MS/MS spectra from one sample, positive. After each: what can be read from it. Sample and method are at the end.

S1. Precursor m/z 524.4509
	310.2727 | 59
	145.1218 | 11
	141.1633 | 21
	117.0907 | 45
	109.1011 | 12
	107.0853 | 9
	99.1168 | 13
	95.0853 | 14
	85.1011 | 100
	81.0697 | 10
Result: Likely formula C28H58O7 ([M+NH4]+, ion C28H62NO7+). Retention time: 701 s.
Structure candidates for C28H58O7 [M+NH4]+, most likely first: CCCCCCCCCCOCC(C)OCC(C)OCC(C)OCC(C)OCC(C)OCC(C)O (in silico) (0.15) | something else (0.85)
Annotated peaks: 81.0697 C6H9+ | 85.1011 C6H13+ | 95.0853 C7H11+ | 99.1168 C7H15+ | 107.0853 C8H11+ | 109.1011 C8H13+ | 117.0907 C6H13O2+ | 141.1633 C10H21+ | 145.1218 C8H17O2+

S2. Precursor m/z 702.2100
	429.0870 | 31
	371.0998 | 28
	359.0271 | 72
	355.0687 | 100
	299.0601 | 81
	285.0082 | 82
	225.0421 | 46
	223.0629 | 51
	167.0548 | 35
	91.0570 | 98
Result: No confident match or formula. Retention time: 715 s.

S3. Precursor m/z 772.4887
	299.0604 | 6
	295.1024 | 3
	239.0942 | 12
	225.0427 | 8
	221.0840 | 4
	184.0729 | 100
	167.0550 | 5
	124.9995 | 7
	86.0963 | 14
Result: [M+H]+ of PC 36:9, C44H70NO8P (rule-based lipid annotation). Retention time: 718 s.
Annotated peaks: 86.0963 C5H12N+ | 124.9995 C2H6O4P+ | 184.0729 C5H15NO4P+ | 239.0942 C15H13NO2+•

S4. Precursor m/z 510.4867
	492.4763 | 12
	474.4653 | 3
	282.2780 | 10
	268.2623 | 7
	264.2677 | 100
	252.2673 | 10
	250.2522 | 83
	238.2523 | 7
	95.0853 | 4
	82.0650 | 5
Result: Fragments are those of a ceramide. Mass fits Cer 32:1;O2, C32H63NO3, as [M+H]+. Sum composition; the individual chains are not resolved. Retention time: 719 s.
Annotated peaks: 82.0650 C5H8N+ | 95.0853 C7H11+ | 238.2523 C16H32N+ | 250.2522 C17H32N+ | 252.2673 C17H34N+ | 264.2677 C18H34N+ | 268.2623 C17H34NO+ | 282.2780 C18H36NO+ | 492.4763 C32H62NO2+ loss of H2O

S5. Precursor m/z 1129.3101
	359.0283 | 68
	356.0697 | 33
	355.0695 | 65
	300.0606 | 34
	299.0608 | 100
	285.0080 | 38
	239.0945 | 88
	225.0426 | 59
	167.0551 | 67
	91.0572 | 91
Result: Unknown. Retention time: 725 s.

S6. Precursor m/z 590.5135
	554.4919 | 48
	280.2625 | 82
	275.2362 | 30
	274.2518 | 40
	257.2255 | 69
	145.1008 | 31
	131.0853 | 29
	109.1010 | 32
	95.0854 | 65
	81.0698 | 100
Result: Composition C37H68NO4+; not identified further. Retention time: 726 s.
Annotated peaks: 81.0698 C6H9+ | 95.0854 C7H11+ | 109.1010 C8H13+ | 131.0853 C10H11+ | 257.2255 C19H29+ | 274.2518 C19H32N+ | 275.2362 C19H31O+ | 280.2625 C18H34NO+ | 554.4919 C37H64NO2+ loss of 2 H2O

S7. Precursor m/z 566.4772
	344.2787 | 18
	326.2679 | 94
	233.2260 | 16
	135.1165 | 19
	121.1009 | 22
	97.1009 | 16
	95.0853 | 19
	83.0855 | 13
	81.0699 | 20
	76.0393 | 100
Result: Likely formula C34H63NO5 ([M+H]+, ion C34H64NO5+). Class: Carboxylic acids and derivatives. Retention time: 728 s.
Structure candidates for C34H63NO5 [M+H]+, most likely first: CC(C)CCCCCCCC=CCCC(=O)OC(CCCCCCCCCCCC(C)C)CC(=O)NCC(=O)O (0.19) | CCCCCC=CCCCCCCCC(=O)OC(CCCCCCCC)CCCCCCCC(=O)NCC(=O)O (0.06) | something else (0.75)
Annotated peaks: 76.0393 C2H6NO2+ | 81.0699 C6H9+ | 83.0855 C6H11+ | 95.0853 C7H11+ | 97.1009 C7H13+ | 135.1165 C10H15+ | 233.2260 C17H29+ | 326.2679 C19H36NO3+ | 344.2787 C19H38NO4+

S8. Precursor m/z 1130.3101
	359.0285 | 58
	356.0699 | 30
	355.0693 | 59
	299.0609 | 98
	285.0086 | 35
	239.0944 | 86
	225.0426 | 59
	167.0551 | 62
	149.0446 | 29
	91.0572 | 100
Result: Unassigned. Retention time: 732 s.

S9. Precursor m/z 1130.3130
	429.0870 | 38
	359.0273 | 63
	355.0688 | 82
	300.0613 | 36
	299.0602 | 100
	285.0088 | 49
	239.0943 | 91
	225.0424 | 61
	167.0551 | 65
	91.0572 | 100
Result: No confident match or formula. Retention time: 738 s.

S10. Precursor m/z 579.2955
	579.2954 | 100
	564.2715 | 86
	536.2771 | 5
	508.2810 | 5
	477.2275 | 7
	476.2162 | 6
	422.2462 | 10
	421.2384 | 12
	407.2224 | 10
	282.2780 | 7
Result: Likely formula C35H38N4O4 ([M+H]+, ion C35H39N4O4+). Class: Tetrapyrroles and derivatives. Retention time: 739 s.
Structure candidates for C35H38N4O4 [M+H]+, most likely first: CCC1=C(C)C2=NC1=CC1=C(C)C3=C(O)CC(=C4NC(=C(C)C5=NC(=C2)C(C(C)=O)=C5C)C(C)C4CCC(=O)OC)C3=N1 (0.13) | CCC(O)=C1C2=NC(=C1C)C=C1NC(=C3CC(=O)C4=C(C)C(=CC5=NC(=C2)C(C)=C5CC)N=C34)C(CCC(=O)OC)C1C (0.06) | something else (0.81)
Annotated peaks: 421.2384 C28H29N4+ | 422.2462 C30H32NO+ | 477.2275 C30H29N4O2+ | 564.2715 C34H36N4O4+• | 579.2954 precursor

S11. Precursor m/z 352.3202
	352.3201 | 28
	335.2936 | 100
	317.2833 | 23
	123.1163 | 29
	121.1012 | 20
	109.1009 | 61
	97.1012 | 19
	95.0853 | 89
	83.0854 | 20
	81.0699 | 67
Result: Composition C22H42NO2+; not identified further. Retention time: 743 s.
Annotated peaks: 81.0699 C6H9+ | 83.0854 C6H11+ | 95.0853 C7H11+ | 97.1012 C7H13+ | 109.1009 C8H13+ | 123.1163 C9H15+ | 317.2833 C22H37O+ loss of H2O + NH3 | 335.2936 C22H39O2+ loss of NH3 | 352.3201 precursor

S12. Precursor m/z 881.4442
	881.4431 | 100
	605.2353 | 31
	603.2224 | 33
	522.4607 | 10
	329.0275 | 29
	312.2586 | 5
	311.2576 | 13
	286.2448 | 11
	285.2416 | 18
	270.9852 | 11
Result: Not annotated. Retention time: 754 s.

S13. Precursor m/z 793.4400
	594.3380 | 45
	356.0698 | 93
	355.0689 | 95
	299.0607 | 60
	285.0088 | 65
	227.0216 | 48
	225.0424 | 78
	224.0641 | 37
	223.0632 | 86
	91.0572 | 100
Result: Unassigned. Retention time: 754 s.

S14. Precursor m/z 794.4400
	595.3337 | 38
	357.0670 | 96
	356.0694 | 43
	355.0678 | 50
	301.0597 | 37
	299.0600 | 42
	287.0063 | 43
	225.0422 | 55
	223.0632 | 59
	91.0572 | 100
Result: No confident match or formula. Retention time: 755 s.

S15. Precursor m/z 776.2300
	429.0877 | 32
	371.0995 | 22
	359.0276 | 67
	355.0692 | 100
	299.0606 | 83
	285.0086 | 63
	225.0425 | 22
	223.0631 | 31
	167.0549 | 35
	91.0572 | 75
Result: No confident match or formula. Retention time: 761 s.

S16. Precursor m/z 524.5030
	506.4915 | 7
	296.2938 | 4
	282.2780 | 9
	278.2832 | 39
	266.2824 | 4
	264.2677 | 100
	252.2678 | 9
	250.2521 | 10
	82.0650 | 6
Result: Fragments are those of a ceramide. Mass fits Cer 33:1;O2, C33H65NO3, as [M+H]+. Retention time: 772 s.
Annotated peaks: 82.0650 C5H8N+ | 250.2521 C17H32N+ | 252.2678 C17H34N+ | 264.2677 C18H34N+ | 278.2832 C19H36N+ | 282.2780 C18H36NO+ | 506.4915 C33H64NO2+ loss of H2O

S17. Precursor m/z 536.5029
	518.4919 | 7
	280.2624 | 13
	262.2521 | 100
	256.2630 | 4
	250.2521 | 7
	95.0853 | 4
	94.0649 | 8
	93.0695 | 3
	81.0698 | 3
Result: Likely formula C34H65NO3 ([M+H]+, ion C34H66NO3+). Retention time: 775 s.
Annotated peaks: 94.0649 C6H8N+ | 250.2521 C17H32N+ | 256.2630 C16H34NO+ | 262.2521 C18H32N+ | 280.2624 C18H34NO+ | 518.4919 C34H64NO2+ loss of H2O
